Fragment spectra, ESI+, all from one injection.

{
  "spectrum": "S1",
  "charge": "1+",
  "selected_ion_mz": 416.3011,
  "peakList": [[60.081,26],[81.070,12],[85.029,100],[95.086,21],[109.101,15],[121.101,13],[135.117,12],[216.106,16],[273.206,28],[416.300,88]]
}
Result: Fragment formulas: 273.206 C15H29O4+, 85.029 C4H5O2+. Fragments are those of a acylcarnitine. Mass fits CAR 15:1;O2, C22H41NO6, as [M+H]+. RT = 4.0 min

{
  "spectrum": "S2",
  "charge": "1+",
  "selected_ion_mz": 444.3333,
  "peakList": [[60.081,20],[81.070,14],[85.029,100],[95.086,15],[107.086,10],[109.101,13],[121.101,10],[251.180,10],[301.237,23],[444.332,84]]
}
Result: Peaks explained: 301.237 C17H33O4+, 85.029 C4H5O2+. Lipid: CAR 17:1;O2 (C24H45NO6, [M+H]+). RT = 4.5 min

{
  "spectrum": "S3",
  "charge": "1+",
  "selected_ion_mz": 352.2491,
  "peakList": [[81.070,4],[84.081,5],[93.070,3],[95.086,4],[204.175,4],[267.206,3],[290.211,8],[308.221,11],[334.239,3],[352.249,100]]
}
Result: Main product ions: 308.221 C18H30NO3+, 290.211 C18H28NO2+, 204.175 C14H22N+, 84.081 C5H10N+. Best ion formula, uncertain: C20H34NO4+. RT = 3.4 min

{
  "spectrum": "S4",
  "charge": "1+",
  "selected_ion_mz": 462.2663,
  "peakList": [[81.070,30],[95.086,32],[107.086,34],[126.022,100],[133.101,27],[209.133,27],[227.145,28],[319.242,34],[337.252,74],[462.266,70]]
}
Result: Fragment formulas: 337.252 C24H33O+, 319.242 C24H31+, 126.022 C2H8NO3S+, 107.086 C8H11+, 95.086 C7H11+, 81.070 C6H9+. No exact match. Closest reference: (((7a,12b)-7,12-dihydroxy-24-oxocholan-24-yl)amino)ethanesulfonic acid, CC(CCC(=O)NCCS(=O)(=O)O)C1CCC2C3C(O)CC4CCCCC4(C)C3CC(O)C12C ([M+H-2H2O]+ 464.2829), shifted by -2.0157 (-H2). That gives C26H40NO4S+. The scaffold is a hypothesis. RT = 3.6 min

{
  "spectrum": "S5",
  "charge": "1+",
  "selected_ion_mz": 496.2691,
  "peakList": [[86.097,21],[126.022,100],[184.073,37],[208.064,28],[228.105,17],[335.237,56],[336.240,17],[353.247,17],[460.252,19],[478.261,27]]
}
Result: Assigned ions: 335.237 C24H31O+, 126.022 C2H8NO3S+. Level 3: C26H41NO6S | [M+H]+ | CC(CCC(=O)NCCS(=O)(=O)O)C1CCC2C3C=CC4CC(=O)CCC4(C)C3CC(O)C12C or isomer. RT = 3.0 min

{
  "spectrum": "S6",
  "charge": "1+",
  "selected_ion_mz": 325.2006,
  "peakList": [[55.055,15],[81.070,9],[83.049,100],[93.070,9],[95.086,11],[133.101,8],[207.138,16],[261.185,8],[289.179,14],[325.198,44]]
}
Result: Fragments: 289.179 C18H25O3+, 207.138 C13H19O2+, 83.049 C5H7O+, 55.055 C4H7+. Composition C18H29O5+; not identified further. RT = 3.3 min

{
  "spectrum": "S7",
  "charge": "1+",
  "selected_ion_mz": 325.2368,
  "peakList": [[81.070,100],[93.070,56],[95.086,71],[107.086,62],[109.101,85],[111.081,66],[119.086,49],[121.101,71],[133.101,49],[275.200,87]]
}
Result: Assigned ions: 275.200 C18H27O2+, 109.101 C8H13+, 81.070 C6H9+. Likely formula C19H32O4 ([M+H]+, ion C19H33O4+). RT = 4.3 min

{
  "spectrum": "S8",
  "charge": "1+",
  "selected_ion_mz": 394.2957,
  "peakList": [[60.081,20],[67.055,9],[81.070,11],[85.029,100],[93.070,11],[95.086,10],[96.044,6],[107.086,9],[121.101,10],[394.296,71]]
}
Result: Main product ions: 85.029 C4H5O2+, 60.081 C3H10N+. Composition C23H40NO4+; not identified further. Class: Fatty Acyls. RT = 4.9 min

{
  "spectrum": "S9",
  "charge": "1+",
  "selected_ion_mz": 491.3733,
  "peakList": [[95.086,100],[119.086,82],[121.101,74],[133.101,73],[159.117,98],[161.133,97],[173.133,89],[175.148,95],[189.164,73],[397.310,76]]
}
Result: Peaks explained: 175.148 C13H19+, 173.133 C13H17+, 161.133 C12H17+, 159.117 C12H15+, 119.086 C9H11+, 95.086 C7H11+. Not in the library, but it fragments like Protopanaxatriol (CC(C)=CCCC(C)(O)C1CCC2(C)C1C(O)CC1C3(C)CCC(O)C(C)(C)C3C(O)CC12C) offset by +13.9793 = +O -H2. Formula C30H50O5, [M+H]+. The link is tentative. RT = 4.3 min

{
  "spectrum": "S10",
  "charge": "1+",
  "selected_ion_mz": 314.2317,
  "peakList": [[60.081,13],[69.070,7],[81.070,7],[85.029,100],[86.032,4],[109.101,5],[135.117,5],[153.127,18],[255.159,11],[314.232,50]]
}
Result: Peaks explained: 153.127 C10H17O+, 85.029 C4H5O2+, 60.081 C3H10N+. CAR 10:1, C17H31NO4, [M+H]+; acylcarnitine by its class-specific fragments. RT = 3.5 min

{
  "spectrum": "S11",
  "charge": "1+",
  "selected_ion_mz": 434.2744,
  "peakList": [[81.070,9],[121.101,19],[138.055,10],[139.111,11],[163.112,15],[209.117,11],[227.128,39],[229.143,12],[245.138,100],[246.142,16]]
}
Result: Fragments: 245.138 C12H21O5+, 227.128 C12H19O4+, 163.112 C11H15O+. Likely formula C21H36O8 ([M+NH4]+, ion C21H40NO8+). RT = 4.2 min

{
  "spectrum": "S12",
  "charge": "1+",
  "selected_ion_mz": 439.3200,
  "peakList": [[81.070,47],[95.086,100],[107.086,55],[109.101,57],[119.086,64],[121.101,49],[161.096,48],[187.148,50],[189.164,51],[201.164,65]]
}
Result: Main product ions: 201.164 C15H21+, 95.086 C7H11+. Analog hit: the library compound | CC(=CCCC(C)C1CCC2(C)C3=CCC4C(C)(C)C(=O)CCC4(C)C3CCC12C)C(=O)O | [M+H]+ | delta -16.0313 | -CH4. So [M+H]+ of C29H42O3. Treat the relationship as a lead only. RT = 4.4 min

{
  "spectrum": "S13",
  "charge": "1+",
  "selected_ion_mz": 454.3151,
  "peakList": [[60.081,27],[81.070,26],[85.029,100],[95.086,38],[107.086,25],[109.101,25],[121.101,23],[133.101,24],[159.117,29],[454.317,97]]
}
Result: Peaks explained: 95.086 C7H11+, 85.029 C4H5O2+. [M+H]+ of CAR 18:3;O2, C25H43NO6 (rule-based lipid annotation). RT = 4.3 min

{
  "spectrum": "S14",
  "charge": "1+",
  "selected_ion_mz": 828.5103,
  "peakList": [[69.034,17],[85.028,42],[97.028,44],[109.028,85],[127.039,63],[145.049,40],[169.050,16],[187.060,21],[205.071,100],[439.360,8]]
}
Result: Fragments: 205.071 C8H13O6+, 127.039 C6H7O3+, 109.028 C6H5O2+. Likely formula C43H70O14 ([M+NH4]+, ion C43H74NO14+). Class: Prenol lipids. RT = 4.4 min

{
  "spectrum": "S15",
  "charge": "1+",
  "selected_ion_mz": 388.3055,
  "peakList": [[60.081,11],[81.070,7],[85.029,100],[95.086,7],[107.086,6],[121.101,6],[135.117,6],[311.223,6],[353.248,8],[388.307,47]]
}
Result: Peaks explained: 135.117 C10H15+, 107.086 C8H11+, 95.086 C7H11+, 85.029 C4H5O2+, 81.070 C6H9+, 60.081 C3H10N+. CAR 14:0;O, C21H41NO5, [M+H]+; acylcarnitine by its class-specific fragments. RT = 4.2 min

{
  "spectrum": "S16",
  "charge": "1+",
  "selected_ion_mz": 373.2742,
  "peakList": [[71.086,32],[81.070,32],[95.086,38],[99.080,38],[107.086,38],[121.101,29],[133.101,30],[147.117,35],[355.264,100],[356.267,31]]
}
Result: Main product ions: 355.264 C24H35O2+, 107.086 C8H11+. Composition C24H37O3+; not identified further. Class: Steroids and steroid derivatives. RT = 4.4 min

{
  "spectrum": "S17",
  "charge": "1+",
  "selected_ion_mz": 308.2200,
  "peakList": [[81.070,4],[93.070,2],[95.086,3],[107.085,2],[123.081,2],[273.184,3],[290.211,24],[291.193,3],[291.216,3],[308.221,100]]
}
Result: Main product ions: 290.211 C18H28NO2+, 273.184 C18H25O2+, 107.085 C8H11+, 95.086 C7H11+, 93.070 C7H9+, 81.070 C6H9+. Composition C18H30NO3+; not identified further. RT = 3.4 min

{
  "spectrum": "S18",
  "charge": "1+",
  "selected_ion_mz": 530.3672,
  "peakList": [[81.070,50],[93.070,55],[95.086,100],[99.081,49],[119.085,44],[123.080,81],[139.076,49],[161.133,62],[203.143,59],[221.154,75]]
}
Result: C28H52NO8+ fits the precursor and fragments; [M+NH4]+ of C28H48O8. Structure not assigned. RT = 4.9 min

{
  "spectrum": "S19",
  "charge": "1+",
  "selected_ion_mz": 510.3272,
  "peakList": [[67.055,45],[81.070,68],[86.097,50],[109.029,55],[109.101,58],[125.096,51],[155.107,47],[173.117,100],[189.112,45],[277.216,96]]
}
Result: Assigned ions: 277.216 C18H29O2+, 173.117 C9H17O3+, 109.101 C8H13+, 81.070 C6H9+. Composition C24H48NO10+; not identified further. RT = 3.3 min

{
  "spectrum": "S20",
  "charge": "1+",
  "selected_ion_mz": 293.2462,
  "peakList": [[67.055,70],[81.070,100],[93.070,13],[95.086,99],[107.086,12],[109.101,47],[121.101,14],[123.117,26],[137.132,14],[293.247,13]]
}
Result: Assigned ions: 95.086 C7H11+, 81.070 C6H9+. Composition C19H33O2+; not identified further. Class: Fatty Acyls. RT = 4.8 min

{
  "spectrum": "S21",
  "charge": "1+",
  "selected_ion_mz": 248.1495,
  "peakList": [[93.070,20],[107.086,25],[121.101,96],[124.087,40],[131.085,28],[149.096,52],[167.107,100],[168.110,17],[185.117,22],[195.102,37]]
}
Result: Fragment formulas: 195.102 C11H15O3+, 167.107 C10H15O2+, 149.096 C10H13O+, 131.085 C10H11+. Composition C11H22NO5+; not identified further. RT = 3.0 min

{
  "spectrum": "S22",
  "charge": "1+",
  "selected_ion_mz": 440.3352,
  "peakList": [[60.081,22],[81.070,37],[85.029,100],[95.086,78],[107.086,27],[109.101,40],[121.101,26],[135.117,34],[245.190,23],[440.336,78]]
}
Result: Main product ions: 95.086 C7H11+, 85.029 C4H5O2+. Level 3: CAR 18:2;O | C25H45NO5 | [M+H]+. RT = 4.8 min

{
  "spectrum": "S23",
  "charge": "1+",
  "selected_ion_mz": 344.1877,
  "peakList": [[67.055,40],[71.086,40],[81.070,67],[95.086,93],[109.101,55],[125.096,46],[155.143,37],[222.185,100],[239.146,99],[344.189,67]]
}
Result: Peaks explained: 239.146 C14H23OS+, 222.185 C14H24NO+. Composition C17H30NO4S+; not identified further. RT = 4.2 min

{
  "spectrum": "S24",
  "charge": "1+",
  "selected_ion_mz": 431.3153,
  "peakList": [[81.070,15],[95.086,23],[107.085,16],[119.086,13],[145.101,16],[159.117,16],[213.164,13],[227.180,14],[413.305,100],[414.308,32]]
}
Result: Fragments: 413.305 C27H41O3+, 159.117 C12H15+, 95.086 C7H11+. [M+H-2H2O]+ of C27H46O6: CC(CCCC(CO)C(=O)O)C1CCC2C3C(O)CC4CC(O)CCC4(C)C3CC(O)C12C, or an isomer much like it. Class: Steroids and steroid derivatives. RT = 3.8 min.
Chance of each structure for C27H46O6 [M+H-2H2O]+: CC(CCCC(CO)C(=O)O)C1CCC2C3C(O)CC4CC(O)CCC4(C)C3CC(O)C12C, p=0.32 | CC(CCC(O)C(C)C(=O)O)C1CCC2C3C(O)CC4CC(O)CCC4(C)C3CC(O)C12C, p=0.07 | CC(CC(O)CC(C)C1CCC2C3C(O)CC4CC(O)CCC4(C)C3CC(O)C12C)C(=O)O, p=0.04 | something else, p=0.57

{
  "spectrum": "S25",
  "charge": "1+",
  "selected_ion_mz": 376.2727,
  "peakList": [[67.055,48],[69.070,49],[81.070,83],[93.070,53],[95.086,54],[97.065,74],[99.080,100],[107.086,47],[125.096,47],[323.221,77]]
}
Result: Peaks explained: 323.221 C19H31O4+, 99.080 C6H11O+, 97.065 C6H9O+, 81.070 C6H9+. Likely formula C19H34O6 ([M+NH4]+, ion C19H38NO6+). RT = 3.5 min

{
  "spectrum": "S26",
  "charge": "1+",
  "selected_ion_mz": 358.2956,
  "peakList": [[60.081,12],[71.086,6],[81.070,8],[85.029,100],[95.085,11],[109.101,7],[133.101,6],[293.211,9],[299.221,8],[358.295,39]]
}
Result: Assigned ions: 85.029 C4H5O2+, 60.081 C3H10N+. Fragments are those of a acylcarnitine. Mass fits CAR 13:0, C20H39NO4, as [M+H]+. The spectrum gives chain length, not branching or attachment site. RT = 4.8 min

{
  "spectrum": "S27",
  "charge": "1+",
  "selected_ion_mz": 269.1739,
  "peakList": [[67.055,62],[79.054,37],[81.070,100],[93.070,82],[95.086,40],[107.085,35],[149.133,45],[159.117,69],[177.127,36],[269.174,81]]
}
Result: Main product ions: 159.117 C12H15+, 93.070 C7H9+, 81.070 C6H9+. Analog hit: Dodecanedioic acid | O=C(O)CCCCCCCCCCC(=O)O | [M+H-H2O]+ | delta +56.0262 | +C3H4O. Ion formula C15H25O4+. The link is tentative. RT = 3.7 min

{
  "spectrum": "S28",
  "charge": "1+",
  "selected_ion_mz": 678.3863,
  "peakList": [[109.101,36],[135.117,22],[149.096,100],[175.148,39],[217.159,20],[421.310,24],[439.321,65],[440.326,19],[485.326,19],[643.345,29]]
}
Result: Main product ions: 439.321 C29H43O3+, 175.148 C13H19+, 149.096 C10H13O+. Likely formula C36H52O11 ([M+NH4]+, ion C36H56NO11+). RT = 4.1 min

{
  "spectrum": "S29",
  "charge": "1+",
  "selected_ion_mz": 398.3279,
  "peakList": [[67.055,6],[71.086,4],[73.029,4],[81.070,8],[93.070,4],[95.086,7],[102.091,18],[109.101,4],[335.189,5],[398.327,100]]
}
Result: Fragment formulas: 109.101 C8H13+, 102.091 C5H12NO+, 95.086 C7H11+, 81.070 C6H9+, 71.086 C5H11+, 67.055 C5H7+. Composition C23H44NO4+; not identified further. RT = 4.2 min

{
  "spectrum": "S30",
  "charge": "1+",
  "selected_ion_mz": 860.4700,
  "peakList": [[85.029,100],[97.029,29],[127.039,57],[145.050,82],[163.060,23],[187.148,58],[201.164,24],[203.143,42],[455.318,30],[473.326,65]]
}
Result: Fragments: 473.326 C29H45O5+, 145.050 C6H9O4+, 85.029 C4H5O2+. Likely formula C42H66O17 ([M+NH4]+, ion C42H70NO17+). Class: Prenol lipids. RT = 3.8 min

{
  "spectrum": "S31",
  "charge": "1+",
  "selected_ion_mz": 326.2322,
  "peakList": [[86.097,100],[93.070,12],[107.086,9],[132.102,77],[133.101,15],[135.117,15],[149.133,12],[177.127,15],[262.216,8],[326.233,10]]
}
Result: Assigned ions: 177.127 C12H17O+, 149.133 C11H17+, 135.117 C10H15+, 132.102 C6H14NO2+, 93.070 C7H9+, 86.097 C5H12N+. Likely formula C18H31NO4 ([M+H]+, ion C18H32NO4+). Class: Carboxylic acids and derivatives. RT = 3.9 min.
Chance of each structure for C18H31NO4 [M+H]+: N-<9,10-dihydrojasmonoyl>-(S)-isoleucine, CCCCCC1C(=O)CCC1CC(=O)NC(C(=O)O)C(C)CC, p=0.21 | something else, p=0.79

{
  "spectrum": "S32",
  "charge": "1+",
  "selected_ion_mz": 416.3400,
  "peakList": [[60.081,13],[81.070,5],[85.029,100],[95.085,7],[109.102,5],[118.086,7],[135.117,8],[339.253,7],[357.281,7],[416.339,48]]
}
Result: Fragment formulas: 135.117 C10H15+, 118.086 C5H12NO2+, 85.029 C4H5O2+, 60.081 C3H10N+. Likely formula C23H45NO5 ([M+H]+, ion C23H46NO5+). Class: Fatty Acyls. RT = 4.6 min

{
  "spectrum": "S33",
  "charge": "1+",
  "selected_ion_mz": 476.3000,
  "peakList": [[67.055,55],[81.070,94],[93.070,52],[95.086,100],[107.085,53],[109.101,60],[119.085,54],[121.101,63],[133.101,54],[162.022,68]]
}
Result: Main product ions: 119.085 C9H11+, 109.101 C8H13+, 107.085 C8H11+, 95.086 C7H11+, 81.070 C6H9+, 67.055 C5H7+. Composition C27H42NO6+; not identified further. RT = 4.3 min

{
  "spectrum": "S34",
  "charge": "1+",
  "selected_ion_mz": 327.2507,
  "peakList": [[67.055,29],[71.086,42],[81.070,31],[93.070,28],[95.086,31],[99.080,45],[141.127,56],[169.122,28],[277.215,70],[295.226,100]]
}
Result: Main product ions: 295.226 C18H31O3+, 277.215 C18H29O2+. Likely formula C19H34O4 ([M+H]+, ion C19H35O4+). Class: Fatty Acyls. RT = 4.9 min.
Chance of each structure for C19H34O4 [M+H]+: CCCCCC(=O)CCCC(=O)CCCCCCCC(=O)OC (in silico), p=0.12 | something else, p=0.88

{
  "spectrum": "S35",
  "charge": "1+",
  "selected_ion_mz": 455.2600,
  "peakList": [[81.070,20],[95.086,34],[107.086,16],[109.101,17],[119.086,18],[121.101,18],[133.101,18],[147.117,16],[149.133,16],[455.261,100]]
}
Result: Peaks explained: 95.086 C7H11+, 81.070 C6H9+. Composition C24H39O8+; not identified further. RT = 4.2 min

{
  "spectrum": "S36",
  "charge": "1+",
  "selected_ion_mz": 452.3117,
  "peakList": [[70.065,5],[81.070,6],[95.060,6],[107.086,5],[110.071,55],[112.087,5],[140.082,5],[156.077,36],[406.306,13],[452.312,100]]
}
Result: Main product ions: 406.306 C23H40N3O3+, 156.077 C6H10N3O2+, 110.071 C5H8N3+. Likely formula C24H41N3O5 ([M+H]+, ion C24H42N3O5+). Class: Carboxylic acids and derivatives. RT = 3.5 min.
Chance of each structure for C24H41N3O5 [M+H]+: O=C(O)CCCCCCCCCCCCCCCCC(=O)NC(Cc1cnc[nH]1)C(=O)O (in silico), p=0.09 | O=C(CCCCCCCC1OC1CCCCCCCCO)NC(Cc1cnc[nH]1)C(=O)O (in silico), p=0.05 | something else, p=0.86

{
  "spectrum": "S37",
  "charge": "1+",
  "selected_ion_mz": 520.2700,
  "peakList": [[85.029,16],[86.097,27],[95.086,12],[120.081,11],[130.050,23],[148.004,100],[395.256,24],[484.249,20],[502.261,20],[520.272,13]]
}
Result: Assigned ions: 502.261 C26H41NNaO5S+, 395.256 C24H36NaO3+, 130.050 C5H8NO3+, 86.097 C5H12N+. Likely formula C26H43NO6S ([M+Na]+, ion C26H43NNaO6S+). Class: Steroids and steroid derivatives. RT = 3.1 min

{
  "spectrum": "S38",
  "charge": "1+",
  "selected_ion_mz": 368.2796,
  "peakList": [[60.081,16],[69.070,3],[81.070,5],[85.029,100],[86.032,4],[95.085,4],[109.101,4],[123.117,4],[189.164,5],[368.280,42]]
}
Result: Fragment formulas: 189.164 C14H21+, 85.029 C4H5O2+, 81.070 C6H9+, 60.081 C3H10N+. Lipid: CAR 14:2 (C21H37NO4, [M+H]+). RT = 4.6 min

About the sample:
Sample origin: Mus musculus
Instrument: Q Exactive
Preparation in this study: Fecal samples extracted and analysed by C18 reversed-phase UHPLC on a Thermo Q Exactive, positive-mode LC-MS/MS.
Latitude and longitude as deposited: 42.06 N, 87.67 W
Method: C18 RP UHPLC, Q Exactive, positive mode
Treatment: control (no sleep disruption)
Time: before sleep disruption
Material: feces
Medium: regular chow diet
Strain: C57BL/6N
Data set: ONR MouseStudy
Keywords: Sleep Disruption
